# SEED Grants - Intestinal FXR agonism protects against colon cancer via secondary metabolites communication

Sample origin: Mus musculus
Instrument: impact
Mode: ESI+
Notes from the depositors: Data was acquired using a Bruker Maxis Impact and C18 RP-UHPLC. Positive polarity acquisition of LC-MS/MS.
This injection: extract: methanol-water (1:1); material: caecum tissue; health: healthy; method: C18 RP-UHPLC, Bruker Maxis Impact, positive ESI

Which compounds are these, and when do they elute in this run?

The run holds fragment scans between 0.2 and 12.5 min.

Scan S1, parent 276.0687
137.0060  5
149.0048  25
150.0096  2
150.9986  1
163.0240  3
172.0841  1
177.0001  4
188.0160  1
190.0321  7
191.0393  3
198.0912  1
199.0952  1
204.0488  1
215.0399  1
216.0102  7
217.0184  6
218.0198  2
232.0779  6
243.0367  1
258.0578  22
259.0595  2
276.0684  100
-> Likely formula C14H13NO3S ([M+H]+, ion C14H14NO3S+). Elutes at 1.0 min.
Fragment ions: 276.0684 = C14H14NO3S+ precursor; 258.0578 = C14H12NO2S+ (H2O lost); 232.0779 = C13H14NOS+ (CO2 lost); 217.0184 = C11H7NO2S+•; 216.0102 = C11H6NO2S+ (C3H8O lost); 198.0912 = C13H12NO+ (CH2O2S lost); 191.0393 = C10H9NOS+•; 190.0321 = C10H8NOS+ (C4H6O2 lost); 188.0160 = C10H6NOS+ (C4H8O2 lost); 177.0001 = C9H5O2S+ (C5H9NO lost); 149.0048 = C8H5OS+; 137.0060 = C7H5OS+

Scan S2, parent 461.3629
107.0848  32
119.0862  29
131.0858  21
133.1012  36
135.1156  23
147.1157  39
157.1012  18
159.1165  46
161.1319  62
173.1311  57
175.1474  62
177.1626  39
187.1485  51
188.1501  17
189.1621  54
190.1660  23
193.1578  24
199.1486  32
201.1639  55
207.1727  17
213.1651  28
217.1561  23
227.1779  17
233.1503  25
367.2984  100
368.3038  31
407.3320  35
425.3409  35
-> The ion is C29H49O4+. Elutes at 6.1 min.
Fragment ions: 425.3409 = C29H45O2+ (2 H2O lost); 407.3320 = C29H43O+ (3 H2O lost); 367.2984 = C26H39O+ (C3H10O3 lost); 227.1779 = C17H23+; 207.1727 = C14H23O+; 201.1639 = C15H21+; 199.1486 = C15H19+; 193.1578 = C13H21O+; 189.1621 = C14H21+; 187.1485 = C14H19+; 177.1626 = C13H21+; 175.1474 = C13H19+; 173.1311 = C13H17+; 161.1319 = C12H17+; 159.1165 = C12H15+; 157.1012 = C12H13+; 147.1157 = C11H15+; 135.1156 = C10H15+; 133.1012 = C10H13+; 131.0858 = C10H11+; 119.0862 = C9H11+; 107.0848 = C8H11+

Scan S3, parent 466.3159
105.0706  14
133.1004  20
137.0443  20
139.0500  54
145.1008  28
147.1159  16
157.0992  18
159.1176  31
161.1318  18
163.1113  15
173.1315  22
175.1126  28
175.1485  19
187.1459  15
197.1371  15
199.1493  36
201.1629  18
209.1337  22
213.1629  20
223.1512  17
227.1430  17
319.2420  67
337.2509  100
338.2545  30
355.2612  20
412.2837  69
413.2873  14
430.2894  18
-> The ion is C26H44NO6+. Class: Steroids and steroid derivatives. Elutes at 4.4 min.
Fragment ions: 412.2837 = C26H38NO3+ (3 H2O lost); 355.2612 = C24H35O2+; 337.2509 = C24H33O+; 319.2420 = C24H31+; 227.1430 = C16H19O+; 213.1629 = C16H21+; 201.1629 = C15H21+; 175.1485 = C13H19+; 173.1315 = C13H17+; 163.1113 = C11H15O+; 161.1318 = C12H17+; 147.1159 = C11H15+; 145.1008 = C11H13+; 137.0443 = C4H9O5+; 133.1004 = C10H13+; 105.0706 = C8H9+

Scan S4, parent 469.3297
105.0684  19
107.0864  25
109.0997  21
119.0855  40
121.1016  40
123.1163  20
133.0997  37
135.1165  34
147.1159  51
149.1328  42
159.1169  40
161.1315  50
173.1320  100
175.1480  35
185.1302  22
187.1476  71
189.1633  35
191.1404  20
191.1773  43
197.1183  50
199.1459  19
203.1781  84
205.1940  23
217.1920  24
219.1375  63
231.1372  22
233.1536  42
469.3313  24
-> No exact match. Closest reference: 3-O-acetyl-11-hydroxy-beta-boswellic acid, CC(=O)OC1CCC2(C)C(CCC3(C)C2C(O)C=C2C4C(C)C(C)CCC4(C)CCC23C)C1(C)C(=O)O ([M+H-H2O]+ 497.3625), shifted by -28.0313 (-C2H4). 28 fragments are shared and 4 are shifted. Ion formula C30H45O4+. The formula is firmer than the structure. Elutes at 5.7 min.
Fragment ions: 469.3313 = C30H45O4+ precursor; 233.1536 = C15H21O2+; 231.1372 = C15H19O2+; 219.1375 = C14H19O2+; 205.1940 = C15H25+; 203.1781 = C15H23+; 189.1633 = C14H21+; 187.1476 = C14H19+; 175.1480 = C13H19+; 173.1320 = C13H17+; 161.1315 = C12H17+; 159.1169 = C12H15+; 149.1328 = C11H17+; 147.1159 = C11H15+; 135.1165 = C10H15+; 123.1163 = C9H15+; 121.1016 = C9H13+; 119.0855 = C9H11+

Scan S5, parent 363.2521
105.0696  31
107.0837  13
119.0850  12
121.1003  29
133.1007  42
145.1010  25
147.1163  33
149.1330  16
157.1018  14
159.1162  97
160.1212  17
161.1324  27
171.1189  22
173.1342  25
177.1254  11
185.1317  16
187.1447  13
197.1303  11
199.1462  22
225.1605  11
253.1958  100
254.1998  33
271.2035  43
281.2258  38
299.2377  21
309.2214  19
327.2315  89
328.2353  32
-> Likely formula C22H34O4 ([M+H]+, ion C22H35O4+). Class: Steroids and steroid derivatives. Elutes at 4.4 min.
Chance of each structure: Dinorhyocholic acid, CC(C(=O)O)C1CCC2C3C(O)C(O)C4CC(O)CCC4(C)C3CCC12C as [M+H-H2O]+, p=0.12; CC1C(=O)OC2CC3C4CCC5CC(O)C(O)CC5(C)C4CCC3(C)C21 as [M+H]+, p=0.09; CC(C(=O)O)C1CCC2C3CCC4CC(O)CCC4(C)C3C(=O)CC12C as [M+H]+, p=0.08; Dinoravicholic acid, CC(C(=O)O)C1C(O)CC2C3C(O)CC4CC(O)CCC4(C)C3CCC21C as [M+H-H2O]+, p=0.07; none of these, p=0.64
Fragment ions: 327.2315 = C22H31O2+ (2 H2O lost); 309.2214 = C22H29O+ (3 H2O lost); 299.2377 = C21H31O+ (CH2O2 + H2O lost); 281.2258 = C21H29+ (CH6O4 lost); 271.2035 = C19H27O+ (C3H8O3 lost); 253.1958 = C19H25+; 185.1317 = C14H17+; 161.1324 = C12H17+; 159.1162 = C12H15+; 149.1330 = C11H17+; 147.1163 = C11H15+; 145.1010 = C11H13+; 133.1007 = C10H13+; 121.1003 = C9H13+; 119.0850 = C9H11+; 105.0696 = C8H9+

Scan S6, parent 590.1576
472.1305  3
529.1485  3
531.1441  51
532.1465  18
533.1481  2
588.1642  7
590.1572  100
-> Ion C25H23F3N7O7+; neutral C25H22F3N7O7, RDBE 17; structure open. Elutes at 5.3 min.

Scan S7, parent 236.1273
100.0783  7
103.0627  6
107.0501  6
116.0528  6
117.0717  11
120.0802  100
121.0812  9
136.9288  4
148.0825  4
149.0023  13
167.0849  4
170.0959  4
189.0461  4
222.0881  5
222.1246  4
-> Likely formula C13H17NO3 ([M+H]+, ion C13H18NO3+). Elutes at 3.9 min.
Chance of each structure for C13H17NO3 [M+H]+: Phe-C4:0, CCCC(=O)NC(Cc1ccccc1)C(=O)O, p=0.28; 2-(2-methylpropanoylamino)-3-phenylpropanoic acid, CC(C)C(=O)NC(Cc1ccccc1)C(=O)O, p=0.04; none of these, p=0.68
Fragment ions: 170.0959 = C12H12N+ (CH6O3 lost); 120.0802 = C8H10N+

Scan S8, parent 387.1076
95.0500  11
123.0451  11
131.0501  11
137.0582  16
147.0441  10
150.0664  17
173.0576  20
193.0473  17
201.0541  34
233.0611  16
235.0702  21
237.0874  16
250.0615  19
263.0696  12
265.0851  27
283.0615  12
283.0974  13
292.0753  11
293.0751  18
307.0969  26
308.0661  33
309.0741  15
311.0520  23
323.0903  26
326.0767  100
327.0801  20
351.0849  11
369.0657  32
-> Likely formula C20H18O8 ([M+H]+, ion C20H19O8+). Elutes at 4.1 min.
Chance of each structure for C20H18O8 [M+H]+: DCA-CC, COc1cc(C2Oc3c(OC)cc(C=CC(=O)O)cc3C2C(=O)O)ccc1O, p=0.30; COc1cc(C=C(C(=O)O)C(=Cc2ccc(O)c(OC)c2)C(=O)O)ccc1O, p=0.10; 8,5'-Diferulic acid, COc1cc(C=C(C(=O)O)c2cc(C=CC(=O)O)cc(OC)c2O)ccc1O, p=0.08; COc1cc(C=C(C(=O)O)c2c(C=CC(=O)O)ccc(OC)c2O)ccc1O, p=0.07; 3,4-bis(4-hydroxy-3-methoxyphenyl)hexa-2,4-dienedioic acid, COc1cc(C(=CC(=O)O)C(=CC(=O)O)c2ccc(O)c(OC)c2)ccc1O, p=0.03; none of these, p=0.42
Fragment ions: 351.0849 = C20H15O6+ (2 H2O lost); 326.0767 = C18H14O6+•; 323.0903 = C19H15O5+ (CH2O2 + H2O lost); 309.0741 = C18H13O5+ (C2H6O3 lost); 308.0661 = C18H12O5+•; 307.0969 = C19H15O4+ (CH4O4 lost); 283.0974 = C17H15O4+; 265.0851 = C17H13O3+; 263.0696 = C17H11O3+; 250.0615 = C16H10O3+•; 201.0541 = C12H9O3+; 150.0664 = C9H10O2+•; 147.0441 = C9H7O2+

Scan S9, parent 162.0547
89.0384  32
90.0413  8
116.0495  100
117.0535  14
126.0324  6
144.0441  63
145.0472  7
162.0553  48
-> Likely formula C9H7NO2 ([M+H]+, ion C9H8NO2+). Elutes at 2.5 min.
Chance of each structure for C9H7NO2 [M+H]+: 2,4-Quinolinediol, Oc1cc(O)c2ccccc2n1, p=0.21; 2,8-Quinolinediol, O=c1ccc2cccc(O)c2[nH]1, p=0.06; quinoline-2,6-diol, Oc1ccc2nc(O)ccc2c1, p=0.04; 7-hydroxy-1H-quinolin-2-one, O=c1ccc2ccc(O)cc2[nH]1, p=0.04; none of these, p=0.65
Fragment ions: 162.0553 = C9H8NO2+ precursor; 144.0441 = C9H6NO+ (H2O lost); 116.0495 = C8H6N+ (CH2O2 lost); 89.0384 = C7H5+ (C2H3NO2 lost)

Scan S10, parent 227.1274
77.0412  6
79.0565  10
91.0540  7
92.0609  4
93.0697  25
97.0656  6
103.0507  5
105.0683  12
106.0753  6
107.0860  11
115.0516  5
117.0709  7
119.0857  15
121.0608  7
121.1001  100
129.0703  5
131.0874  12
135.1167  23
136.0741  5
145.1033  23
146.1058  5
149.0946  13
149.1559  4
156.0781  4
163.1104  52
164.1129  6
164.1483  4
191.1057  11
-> Likely formula C12H18O4 ([M+H]+, ion C12H19O4+). Elutes at 2.9 min.
Chance of each structure for C12H18O4 [M+H]+: 12-hydroxyjasmonic acid, O=C(O)CC1CCC(=O)C1CC=CCCO, p=0.16; 5-[4-(5-oxooxolan-2-yl)butyl]oxolan-2-one, O=C1CCC(CCCCC2CCC(=O)O2)O1, p=0.10; 3-(2-oxo-1-oxaspiro[4.5]decan-4-yl)propanoic acid, O=C(O)CCC1CC(=O)OC12CCCCC2, p=0.03; none of these, p=0.71
Fragment ions: 191.1057 = C12H15O2+ (2 H2O lost); 163.1104 = C11H15O+ (CH2O2 + H2O lost); 135.1167 = C10H15+ (C2H4O4 lost); 129.0703 = C10H9+ (C2H10O4 lost); 121.1001 = C9H13+; 119.0857 = C9H11+; 107.0860 = C8H11+; 93.0697 = C7H9+; 91.0540 = C7H7+

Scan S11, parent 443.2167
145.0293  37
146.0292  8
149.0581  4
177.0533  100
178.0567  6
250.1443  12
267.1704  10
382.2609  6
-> The ion is C24H31N2O6+. Elutes at 3.9 min.
Fragment ions: 267.1704 = C14H23N2O3+; 250.1443 = C14H20NO3+; 177.0533 = C10H9O3+

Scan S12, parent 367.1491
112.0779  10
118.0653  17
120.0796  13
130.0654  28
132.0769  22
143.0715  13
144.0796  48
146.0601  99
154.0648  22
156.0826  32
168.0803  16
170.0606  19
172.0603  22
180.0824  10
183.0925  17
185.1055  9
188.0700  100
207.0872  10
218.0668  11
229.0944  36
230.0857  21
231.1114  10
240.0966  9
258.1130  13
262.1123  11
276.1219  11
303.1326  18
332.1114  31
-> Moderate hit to 1-beta-D-Glucopyranosyl-L-tryptophan, NC(Cc1cn(C2OC(CO)C(O)C(O)C2O)c2ccccc12)C(=O)O; C17H22N2O7 as [M+H]+. The formula is firmer than the structure. Compound class: Nucleosides, nucleotides, and analogues / Nucleoside and nucleotide analogues. Elutes at 0.8 min.
Fragment ions: 332.1114 = C17H18NO6+ (H2O + NH3 lost); 303.1326 = C16H19N2O4+ (CH2O2 + H2O lost); 276.1219 = C15H18NO4+ (C2H5NO3 lost); 258.1130 = C15H16NO3+; 229.0944 = C10H15NO5+•; 218.0668 = C11H10N2O3+•; 188.0700 = C11H10NO2+; 172.0603 = C7H10NO4+; 170.0606 = C11H8NO+; 168.0803 = C12H10N+; 146.0601 = C9H8NO+; 144.0796 = C10H10N+; 143.0715 = C10H9N+•; 130.0654 = C9H8N+; 118.0653 = C8H8N+

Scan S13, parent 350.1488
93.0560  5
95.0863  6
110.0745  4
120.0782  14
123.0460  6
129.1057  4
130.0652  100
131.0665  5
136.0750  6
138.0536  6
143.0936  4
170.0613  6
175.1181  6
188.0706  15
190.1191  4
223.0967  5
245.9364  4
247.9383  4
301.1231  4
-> Likely formula C20H19N3O3 ([M+H]+, ion C20H20N3O3+). Elutes at 3.3 min.
Fragment ions: 188.0706 = C11H10NO2+; 138.0536 = C7H8NO2+; 136.0750 = C8H10NO+; 130.0652 = C9H8N+

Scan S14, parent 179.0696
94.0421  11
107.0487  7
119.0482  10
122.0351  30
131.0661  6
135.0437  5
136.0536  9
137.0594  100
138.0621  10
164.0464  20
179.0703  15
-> The ion is C10H11O3+. Elutes at 2.8 min.
Chance of each structure for C10H10O3 [M+H]+: 5-hydroxy-6-methoxy-2,3-dihydroinden-1-one, COc1cc2c(cc1O)CCC2=O, p=0.13; none of these, p=0.87
Fragment ions: 179.0703 = C10H11O3+ precursor; 164.0464 = C9H8O3+•; 137.0594 = C8H9O2+ (C2H2O lost); 135.0437 = C8H7O2+ (C2H4O lost); 122.0351 = C7H6O2+•; 119.0482 = C8H7O+ (C2H4O2 lost); 107.0487 = C7H7O+ (C3H4O2 lost)

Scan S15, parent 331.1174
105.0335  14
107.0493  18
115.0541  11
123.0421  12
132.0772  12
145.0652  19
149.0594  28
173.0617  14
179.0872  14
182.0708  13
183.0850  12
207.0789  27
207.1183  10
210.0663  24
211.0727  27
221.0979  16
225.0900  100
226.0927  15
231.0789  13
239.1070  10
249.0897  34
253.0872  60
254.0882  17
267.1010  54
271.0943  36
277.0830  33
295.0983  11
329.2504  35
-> Likely formula C18H18O6 ([M+H]+, ion C18H19O6+). Elutes at 3.7 min.
Fragment ions: 271.0943 = C16H15O4+ (C2H4O2 lost); 267.1010 = C17H15O3+ (CH2O2 + H2O lost); 249.0897 = C17H13O2+ (CH6O4 lost); 239.1070 = C16H15O2+ (C2H4O4 lost); 231.0789 = C17H11O+; 225.0900 = C15H13O2+; 210.0663 = C14H10O2+•; 207.0789 = C15H11O+; 149.0594 = C9H9O2+; 145.0652 = C10H9O+; 115.0541 = C9H7+; 107.0493 = C7H7O+; 105.0335 = C7H5O+

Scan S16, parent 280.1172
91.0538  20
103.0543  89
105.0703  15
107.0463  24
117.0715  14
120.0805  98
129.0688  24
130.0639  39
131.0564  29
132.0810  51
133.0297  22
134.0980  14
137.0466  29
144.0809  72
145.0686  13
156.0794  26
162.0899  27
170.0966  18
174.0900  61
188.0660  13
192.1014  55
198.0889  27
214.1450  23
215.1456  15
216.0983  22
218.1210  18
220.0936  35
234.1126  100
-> Likely formula C14H17NO5 ([M+H]+, ion C14H18NO5+). Elutes at 0.5 min.
Fragment ions: 234.1126 = C13H16NO3+ (CH2O2 lost); 198.0889 = C10H14O4+•; 192.1014 = C11H14NO2+ (C3H4O3 lost); 174.0900 = C11H12NO+; 170.0966 = C12H12N+; 162.0899 = C10H12NO+; 156.0794 = C11H10N+; 144.0809 = C10H10N+; 137.0466 = C7H7NO2+•; 132.0810 = C9H10N+; 130.0639 = C9H8N+; 129.0688 = C10H9+; 120.0805 = C8H10N+; 105.0703 = C8H9+; 103.0543 = C8H7+; 91.0538 = C7H7+

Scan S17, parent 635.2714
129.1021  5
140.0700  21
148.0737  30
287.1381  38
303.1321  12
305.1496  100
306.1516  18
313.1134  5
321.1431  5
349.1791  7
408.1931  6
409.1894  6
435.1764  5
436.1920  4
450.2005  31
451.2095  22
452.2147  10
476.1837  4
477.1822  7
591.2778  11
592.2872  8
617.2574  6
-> Likely formula C33H38N4O9 ([M+H]+, ion C33H39N4O9+). Class: Tetrapyrroles and derivatives. Elutes at 3.7 min.
Fragment ions: 617.2574 = C33H37N4O8+ (H2O lost); 591.2778 = C32H39N4O7+ (CO2 lost); 477.1822 = C30H25N2O4+; 476.1837 = C31H26NO4+; 450.2005 = C25H28N3O5+; 349.1791 = C23H25O3+; 321.1431 = C16H21N2O5+; 313.1134 = C12H17N4O6+; 305.1496 = C16H21N2O4+; 303.1321 = C16H19N2O4+; 287.1381 = C16H19N2O3+; 148.0737 = C7H8N4+•; 140.0700 = C7H10NO2+; 129.1021 = C6H13N2O+

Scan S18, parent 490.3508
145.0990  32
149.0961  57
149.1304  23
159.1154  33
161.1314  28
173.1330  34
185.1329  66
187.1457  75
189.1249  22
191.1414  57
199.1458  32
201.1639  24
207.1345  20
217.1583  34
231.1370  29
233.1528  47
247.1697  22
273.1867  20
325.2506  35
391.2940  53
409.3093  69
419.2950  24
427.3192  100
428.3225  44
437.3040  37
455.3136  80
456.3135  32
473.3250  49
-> Likely formula C29H44O5 ([M+NH4]+, ion C29H48NO5+). Elutes at 5.6 min.
Fragment ions: 473.3250 = C29H45O5+ (NH3 lost); 455.3136 = C29H43O4+ (H2O + NH3 lost); 437.3040 = C29H41O3+ (2 H2O + NH3 lost); 427.3192 = C28H43O3+ (CH5NO2 lost); 419.2950 = C29H39O2+ (H9NO3 lost); 409.3093 = C28H41O2+ (CH7NO3 lost); 325.2506 = C23H33O+; 247.1697 = C16H23O2+; 233.1528 = C15H21O2+; 231.1370 = C15H19O2+; 217.1583 = C15H21O+; 201.1639 = C15H21+; 191.1414 = C13H19O+; 185.1329 = C14H17+; 173.1330 = C13H17+; 161.1314 = C12H17+; 159.1154 = C12H15+; 149.0961 = C10H13O+

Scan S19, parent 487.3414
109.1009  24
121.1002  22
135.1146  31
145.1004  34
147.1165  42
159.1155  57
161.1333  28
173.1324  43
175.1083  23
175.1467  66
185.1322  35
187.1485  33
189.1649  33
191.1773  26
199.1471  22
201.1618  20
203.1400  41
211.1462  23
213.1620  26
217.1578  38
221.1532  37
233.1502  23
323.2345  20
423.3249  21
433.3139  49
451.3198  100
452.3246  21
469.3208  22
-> The ion is C30H47O5+. Elutes at 6.2 min.
Fragment ions: 451.3198 = C30H43O3+ (2 H2O lost); 423.3249 = C29H43O2+ (CH2O2 + H2O lost); 323.2345 = C23H31O+; 221.1532 = C14H21O2+; 217.1578 = C15H21O+; 213.1620 = C16H21+; 199.1471 = C15H19+; 187.1485 = C14H19+; 185.1322 = C14H17+; 175.1467 = C13H19+; 173.1324 = C13H17+; 159.1155 = C12H15+; 147.1165 = C11H15+; 145.1004 = C11H13+; 121.1002 = C9H13+; 109.1009 = C8H13+
